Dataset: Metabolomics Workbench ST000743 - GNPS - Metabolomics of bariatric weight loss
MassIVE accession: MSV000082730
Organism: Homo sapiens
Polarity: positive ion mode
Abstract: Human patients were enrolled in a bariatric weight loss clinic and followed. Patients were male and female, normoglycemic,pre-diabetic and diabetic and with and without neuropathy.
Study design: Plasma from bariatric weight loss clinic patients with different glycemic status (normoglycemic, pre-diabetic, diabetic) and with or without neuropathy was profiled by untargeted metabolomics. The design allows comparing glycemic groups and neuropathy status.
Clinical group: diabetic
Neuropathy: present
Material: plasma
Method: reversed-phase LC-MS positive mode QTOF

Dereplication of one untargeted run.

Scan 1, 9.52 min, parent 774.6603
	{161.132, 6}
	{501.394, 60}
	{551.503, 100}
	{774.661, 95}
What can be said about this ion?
Likely formula C48H84O6 ([M+NH4]+, ion C48H88NO6+). Class: Glycerolipids. Estimated probability 0.95.
Peak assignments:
161.132 C12H17+
501.394 C32H53O4+
551.503 C35H67O4+
774.661 C48H88NO6+ precursor
Structure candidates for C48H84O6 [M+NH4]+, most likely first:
CCCCCCCCCCCCCCCC(=O)OCC(COC(=O)CCCCCCCCCCCCCCC)OC(=O)C(C)c1ccc(CC(C)C)cc1: 0.30
CCCCCCCCCCCCCCCC(=O)OCC(COC(=O)C(C)c1ccc(CC(C)C)cc1)OC(=O)CCCCCCCCCCCCCCC (in silico): 0.05
something else: 0.65

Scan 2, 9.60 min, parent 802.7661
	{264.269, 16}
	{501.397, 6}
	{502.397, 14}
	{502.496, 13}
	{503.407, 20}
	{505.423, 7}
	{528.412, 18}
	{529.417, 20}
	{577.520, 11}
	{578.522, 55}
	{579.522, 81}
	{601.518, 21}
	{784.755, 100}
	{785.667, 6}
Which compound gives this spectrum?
Not annotated.

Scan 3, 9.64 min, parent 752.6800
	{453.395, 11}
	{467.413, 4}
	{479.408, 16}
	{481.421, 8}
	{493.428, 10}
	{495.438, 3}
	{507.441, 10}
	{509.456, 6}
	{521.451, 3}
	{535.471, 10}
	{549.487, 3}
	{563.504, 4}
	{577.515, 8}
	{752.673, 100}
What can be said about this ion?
The ion is C46H90NO6+. Class: Glycerolipids. Estimated probability 1.00.
Peak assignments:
453.395 C28H53O4+
479.408 C30H55O4+
493.428 C31H57O4+
495.438 C31H59O4+
507.441 C32H59O4+
509.456 C32H61O4+
535.471 C34H63O4+
549.487 C35H65O4+
563.504 C36H67O4+
577.515 C37H69O4+
752.673 C46H90NO6+ precursor

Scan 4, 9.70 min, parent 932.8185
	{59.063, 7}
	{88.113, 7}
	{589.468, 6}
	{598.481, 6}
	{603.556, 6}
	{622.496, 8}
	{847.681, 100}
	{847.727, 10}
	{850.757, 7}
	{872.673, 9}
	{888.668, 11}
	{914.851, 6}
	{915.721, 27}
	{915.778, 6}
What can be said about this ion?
Unknown.

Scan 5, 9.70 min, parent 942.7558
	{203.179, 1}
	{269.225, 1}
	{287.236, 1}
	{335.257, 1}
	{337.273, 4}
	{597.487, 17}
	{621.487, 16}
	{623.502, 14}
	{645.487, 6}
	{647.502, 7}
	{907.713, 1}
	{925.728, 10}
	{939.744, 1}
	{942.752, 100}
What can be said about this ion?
triacylglycerol; TG 58:11; C61H96O6; [M+NH4]+. Only the total of carbons and double bonds is known.
Peak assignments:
203.179 C15H23+
269.225 C20H29+
287.236 C20H31O+
335.257 C21H35O3+
337.273 C21H37O3+
597.487 C39H65O4+
621.487 C41H65O4+
623.502 C41H67O4+
645.487 C43H65O4+
647.502 C43H67O4+
907.713 C61H95O5+ (H2O + NH3 lost)
925.728 C61H97O6+ (NH3 lost)
942.752 C61H100NO6+ precursor

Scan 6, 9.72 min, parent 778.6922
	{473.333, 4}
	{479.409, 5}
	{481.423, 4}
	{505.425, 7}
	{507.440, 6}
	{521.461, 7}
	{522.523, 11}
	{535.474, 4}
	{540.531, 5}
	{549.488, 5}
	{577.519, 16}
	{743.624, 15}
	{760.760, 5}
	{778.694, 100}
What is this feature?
The ion is C48H92NO6+. Class: Glycerolipids. Estimated probability 0.92.
Peak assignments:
479.409 C30H55O4+
481.423 C30H57O4+
505.425 C32H57O4+
507.440 C32H59O4+
522.523 C34H68NO2+
535.474 C34H63O4+
549.488 C35H65O4+
577.519 C37H69O4+
778.694 C48H92NO6+ precursor

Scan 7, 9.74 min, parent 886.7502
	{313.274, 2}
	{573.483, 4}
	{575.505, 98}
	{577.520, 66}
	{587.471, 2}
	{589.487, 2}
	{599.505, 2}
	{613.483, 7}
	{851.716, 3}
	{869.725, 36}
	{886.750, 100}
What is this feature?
Best ion formula, uncertain: C55H100NO7+.
Peak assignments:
575.505 C37H67O4+
577.520 C37H69O4+
613.483 C39H65O5+
869.725 C55H97O7+ (NH3 lost)
886.750 C55H100NO7+ precursor

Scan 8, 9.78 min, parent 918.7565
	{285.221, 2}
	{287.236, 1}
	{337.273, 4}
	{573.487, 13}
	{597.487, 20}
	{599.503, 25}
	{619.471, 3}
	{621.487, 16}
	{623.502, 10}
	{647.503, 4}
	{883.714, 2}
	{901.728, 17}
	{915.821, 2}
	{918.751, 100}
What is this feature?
triacylglycerol; TG 56:9; C59H96O6; [M+NH4]+. Only the total of carbons and double bonds is known.
Peak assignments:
285.221 C20H29O+
287.236 C20H31O+
337.273 C21H37O3+
573.487 C37H65O4+
597.487 C39H65O4+
599.503 C39H67O4+
619.471 C41H63O4+
621.487 C41H65O4+
623.502 C41H67O4+
647.503 C43H67O4+
883.714 C59H95O5+ (H2O + NH3 lost)
901.728 C59H97O6+ (NH3 lost)
918.751 C59H100NO6+ precursor

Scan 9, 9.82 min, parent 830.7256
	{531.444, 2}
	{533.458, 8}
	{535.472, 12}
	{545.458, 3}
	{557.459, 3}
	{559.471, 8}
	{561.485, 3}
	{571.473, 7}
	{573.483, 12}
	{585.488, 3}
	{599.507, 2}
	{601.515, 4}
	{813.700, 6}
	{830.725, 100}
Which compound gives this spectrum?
[M+NH4]+ of TG 49:4, C52H92O6 (rule-based lipid annotation).
Peak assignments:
531.444 C34H59O4+
533.458 C34H61O4+
535.472 C34H63O4+
545.458 C35H61O4+
557.459 C36H61O4+
559.471 C36H63O4+
561.485 C36H65O4+
571.473 C37H63O4+
585.488 C38H65O4+
601.515 C39H69O4+
813.700 C52H93O6+ (NH3 lost)
830.725 C52H96NO6+ precursor

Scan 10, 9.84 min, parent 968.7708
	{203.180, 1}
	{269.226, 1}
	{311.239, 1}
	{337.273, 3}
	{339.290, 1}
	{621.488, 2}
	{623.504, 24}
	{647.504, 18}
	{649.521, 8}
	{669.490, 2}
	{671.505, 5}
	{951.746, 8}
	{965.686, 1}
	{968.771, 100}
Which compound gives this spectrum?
The ion is C63H102NO6+. Class: Glycerolipids. Estimated probability 1.00.
Peak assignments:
203.180 C15H23+
269.226 C20H29+
311.239 C22H31O+
337.273 C21H37O3+
339.290 C21H39O3+
621.488 C41H65O4+
623.504 C41H67O4+
647.504 C43H67O4+
669.490 C45H65O4+
671.505 C45H67O4+
951.746 C63H99O6+ (NH3 lost)
968.771 C63H102NO6+ precursor

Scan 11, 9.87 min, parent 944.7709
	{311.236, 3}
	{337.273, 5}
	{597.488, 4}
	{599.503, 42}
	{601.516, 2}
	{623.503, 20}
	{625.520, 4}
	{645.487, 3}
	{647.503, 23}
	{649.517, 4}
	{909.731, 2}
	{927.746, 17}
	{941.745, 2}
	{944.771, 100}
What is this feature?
[M+NH4]+ of TG 58:10, C61H98O6 (rule-based lipid annotation).
Peak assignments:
311.236 C22H31O+
337.273 C21H37O3+
597.488 C39H65O4+
599.503 C39H67O4+
623.503 C41H67O4+
625.520 C41H69O4+
645.487 C43H65O4+
647.503 C43H67O4+
649.517 C43H69O4+
909.731 C61H97O5+ (H2O + NH3 lost)
927.746 C61H99O6+ (NH3 lost)
944.771 C61H102NO6+ precursor

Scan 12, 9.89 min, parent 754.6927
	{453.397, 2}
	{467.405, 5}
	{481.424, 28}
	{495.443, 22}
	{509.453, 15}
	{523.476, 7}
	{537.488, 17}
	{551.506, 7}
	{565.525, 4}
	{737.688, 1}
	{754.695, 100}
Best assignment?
triacylglycerol; TG 43:0; C46H88O6; [M+NH4]+.
Peak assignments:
481.424 C30H57O4+
495.443 C31H59O4+
509.453 C32H61O4+
537.488 C34H65O4+
551.506 C35H67O4+
754.695 C46H92NO6+ precursor
